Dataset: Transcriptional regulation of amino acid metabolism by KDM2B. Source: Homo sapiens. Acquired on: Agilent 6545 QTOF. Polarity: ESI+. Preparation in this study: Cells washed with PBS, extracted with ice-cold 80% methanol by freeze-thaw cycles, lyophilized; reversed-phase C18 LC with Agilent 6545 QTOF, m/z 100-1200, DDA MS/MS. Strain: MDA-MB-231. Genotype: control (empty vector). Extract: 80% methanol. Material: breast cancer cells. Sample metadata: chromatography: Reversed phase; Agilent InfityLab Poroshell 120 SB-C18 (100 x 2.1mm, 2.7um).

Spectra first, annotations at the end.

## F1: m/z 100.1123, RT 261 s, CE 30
'55.0552' '10000' (C4H7+ loss of C2H7N)
'56.0503' '7048' (C3H6N+ loss of C3H8)
'58.0295' '6288'
'59.0502' '2003'
'69.0342' '3260'
'71.0499' '1085'
'72.0452' '2196'
'82.0656' '3658'
'83.0862' '8984' (C6H11+ loss of NH3)
## F2: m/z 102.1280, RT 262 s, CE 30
'55.0552' '155' (C4H7+ loss of C2H9N)
'56.0503' '299'
'57.0709' '211' (C4H9+ loss of C2H7N)
'58.0660' '876' (C3H8N+ loss of C3H8)
'60.0452' '367'
'72.0817' '307' (C4H10N+ loss of C2H6)
'74.0971' '1583' (C4H12N+ loss of C2H4)
'84.0454' '129'
'85.0289' '1008'
'87.0681' '246'
'102.1286' '10000' (precursor)
## F3: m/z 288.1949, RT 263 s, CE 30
'60.9425' '357'
'62.0090' '369'
'95.0494' '841' (C6H7O+ loss of C12H19NO)
'107.0491' '2078' (C7H7O+ loss of C11H19NO)
'119.0864' '10000' (C9H11+ loss of C9H15NO2)
'135.0802' '3066' (C9H11O+ loss of C9H15NO)
'213.8869' '308'
'275.2317' '340'
## F4: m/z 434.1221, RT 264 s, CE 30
'57.0710' '1252' (C4H9+)
'71.0863' '1815' (C5H11+)
'76.0224' '3398' (C2H6NS+)
'84.0454' '432' (C4H6NO+)
'85.1018' '1525' (C6H13+)
'127.0391' '3315' (C6H7O3+)
'130.0507' '754' (C5H8NO3+)
'144.0115' '590' (C5H6NO2S+)
'149.0231' '1542' (C8H5O3+)
'162.0217' '5718'
'170.0273' '312'
'179.0491' '10000'
'180.0511' '309'
'231.0446' '341'
'233.0592' '3245'
'245.0583' '411'
'287.0680' '320'
'291.0626' '371'
'308.0891' '839' (C13H14N3O6+ loss of C3H10O3S)
## F5: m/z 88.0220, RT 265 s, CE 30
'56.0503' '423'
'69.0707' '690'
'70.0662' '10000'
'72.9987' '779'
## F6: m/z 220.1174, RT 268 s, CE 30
'69.0706' '381' (C5H9+ loss of C4H9NO5)
'72.0452' '807' (C3H6NO+ loss of C6H12O4)
'85.0653' '400' (C5H9O+ loss of C4H9NO4)
'90.0556' '10000' (C3H8NO2+ loss of C6H10O3)
'98.0239' '515' (C4H4NO2+ loss of C5H14O3)
'103.0758' '979' (C5H11O2+ from *C(O)C(C)(C)CO)
'116.0343' '1476' (C4H6NO3+ from *C(=O)NCCC(=O)O)
'124.0755' '676' (C7H10NO+ loss of C2H8O4)
'142.0867' '540' (C7H12NO2+ loss of C2H6O3)
'166.0871' '308' (C9H12NO2+ loss of 3 H2O)
'174.1143' '332'
'184.0961' '2637'
'202.1081' '4226' (C9H16NO4+ loss of H2O)
'220.1165' '3738' (precursor)
## F7: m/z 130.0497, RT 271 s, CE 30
'84.0454' '10000' (C4H6NO+ loss of CH2O2)
'84.9605' '314'
'86.0069' '1058'
'130.0495' '2561' (precursor)
## F8: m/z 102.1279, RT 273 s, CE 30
'55.0552' '117' (C4H7+ loss of C2H9N)
'56.0502' '194'
'57.0709' '190' (C4H9+ loss of C2H7N)
'58.0660' '825' (C3H8N+ loss of C3H8)
'59.0498' '72'
'60.0452' '399'
'71.0499' '64'
'72.0817' '291' (C4H10N+ loss of C2H6)
'74.0971' '1456' (C4H12N+ loss of C2H4)
'75.1005' '55'
'84.0447' '109'
'85.0289' '918'
'86.0607' '59'
'87.0682' '221'
'102.1286' '10000' (precursor)
## F9: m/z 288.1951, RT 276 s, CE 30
'72.8895' '321'
'82.0628' '328'
'91.0544' '690' (C7H7+ loss of C11H19NO2)
'95.0494' '818' (C6H7O+ loss of C12H19NO)
'107.0491' '1896' (C7H7O+ loss of C11H19NO)
'119.0853' '10000' (C9H11+ loss of C9H15NO2)
'120.0887' '418'
'122.1622' '382'
'127.9774' '302'
'135.0803' '2859' (C9H11O+ loss of C9H15NO)
'171.0814' '532' (C12H11O+ loss of C6H15NO)
'178.8609' '322'
'228.1051' '448'
'281.1234' '331'
## F10: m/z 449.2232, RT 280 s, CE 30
'71.0051' '460'
'72.0817' '403' (C4H10N+)
'84.0453' '2190' (C4H6NO+)
'87.0559' '436' (C3H7N2O+)
'120.0812' '1052' (C8H10N+)
'126.0548' '10000' (C6H8NO2+)
'132.1019' '641' (C6H14NO2+)
'138.0560' '671' (C7H8NO2+)
'166.0871' '949' (C9H12NO2+)
'168.0657' '516' (C8H10NO3+)
'186.0758' '406'
'187.1079' '2000' (C8H15N2O3+)
'200.1391' '1203'
'204.0876' '2009' (C8H14NO5+)
'211.1077' '423' (C10H15N2O3+)
'212.0916' '3696' (C8H12N4O3+•)
'228.1346' '726' (C10H18N3O3+)
'229.1179' '3606'
'246.1456' '2056' (C10H20N3O4+)
## F11: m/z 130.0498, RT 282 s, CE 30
'84.0454' '10000' (C4H6NO+ loss of CH2O2)
'84.9605' '486'
'86.0069' '956'
'130.0509' '2542' (precursor)
## F12: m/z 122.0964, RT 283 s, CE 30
'71.9542' '122'
'79.0550' '134' (C6H7+ loss of C2H5N)
'80.0505' '426' (C5H6N+ loss of C3H6)
'81.0707' '140' (C6H9+ loss of C2H3N)
'84.9605' '148'
'90.9037' '107'
'94.0657' '135' (C6H8N+ loss of C2H4)
'95.0494' '221'
'104.0716' '89'
'122.0969' '10000' (precursor)

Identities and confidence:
F1 (100.1123): Likely formula C6H13N ([M+H]+, ion C6H14N+).
Possible structures for C6H13N [M+H]+ (probability): Cyclohexylamine, NC1CCCCC1, p=0.27 | something else, p=0.73
F2 (102.1280): Likely formula C6H15N ([M+H]+, ion C6H16N+). Estimated probability 0.98.
Possible structures for C6H15N [M+H]+ (probability): Triethylamine, CCN(CC)CC, p=0.52 | hexylamine, CCCCCCN, p=0.05 | something else, p=0.43
F3 (288.1949): Likely formula C18H22O2 ([M+NH4]+, ion C18H26NO2+). Estimated probability 0.98.
Possible structures for C18H22O2 [M+NH4]+ (probability): Dicumyl peroxide, CC(C)(OOC(C)(C)c1ccccc1)c1ccccc1, p=0.10 | something else, p=0.90
F4 (434.1221): Likely formula C16H23N3O9S ([M+H]+, ion C16H24N3O9S+). Estimated probability 0.97.
F5 (88.0220): No annotation.
F6 (220.1174): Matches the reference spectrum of pantothenic acid. Formula C9H17NO5, ion [M+H]+, structure CC(C)(CO)C(O)C(=O)NCCC(=O)O.
F7 (130.0497): Composition C5H8NO3+; not identified further.
Possible structures (probability): glutamic acid, NC(CCC(=O)O)C(=O)O as [M+H-H2O]+, p=0.30 | Pyroglutamic acid, O=C1CCC(C(=O)O)N1 as [M+H]+, p=0.18 | 4-hydroxy-2,3-dihydro-1H-pyrrole-2-carboxylic acid, O=C(O)C1CC(O)=CN1 as [M+H]+, p=0.06 | 1-formylazetidine-2-carboxylic acid, O=CN1CCC1C(=O)O as [M+H]+, p=0.03 | something else, p=0.43
F8 (102.1279): Likely formula C6H15N ([M+H]+, ion C6H16N+). Estimated probability 0.98.
Possible structures for C6H15N [M+H]+ (probability): Triethylamine, CCN(CC)CC, p=0.52 | hexylamine, CCCCCCN, p=0.05 | something else, p=0.43
F9 (288.1951): Likely formula C18H22O2 ([M+NH4]+, ion C18H26NO2+). Class: Benzene and substituted derivatives. Estimated probability 0.97.
Possible structures for C18H22O2 [M+NH4]+ (probability): Dicumyl peroxide, CC(C)(OOC(C)(C)c1ccccc1)c1ccccc1, p=0.10 | something else, p=0.90
F10 (449.2232): Likely formula C18H32N4O9 ([M+H]+, ion C18H33N4O9+). Estimated probability 0.99.
Possible structures for C18H32N4O9 [M+H]+ (probability): CC(=O)NC1C(NC(=O)CC(N)C(=O)NC(CC(C)C)C(=O)O)OC(CO)C(O)C1O (in silico), p=0.10 | CCC(C)C(NC(=O)C(N)CC(=O)NC1OC(CO)C(O)C(O)C1NC(C)=O)C(=O)O (in silico), p=0.03 | something else, p=0.87
F11 (130.0498): Composition C5H8NO3+; not identified further. Class: Carboxylic acids and derivatives. Estimated probability 0.99.
Possible structures (probability): glutamic acid, NC(CCC(=O)O)C(=O)O as [M+H-H2O]+, p=0.30 | Pyroglutamic acid, O=C1CCC(C(=O)O)N1 as [M+H]+, p=0.18 | 4-hydroxy-2,3-dihydro-1H-pyrrole-2-carboxylic acid, O=C(O)C1CC(O)=CN1 as [M+H]+, p=0.06 | 1-formylazetidine-2-carboxylic acid, O=CN1CCC1C(=O)O as [M+H]+, p=0.03 | something else, p=0.43
F12 (122.0964): Composition C8H12N+; not identified further.
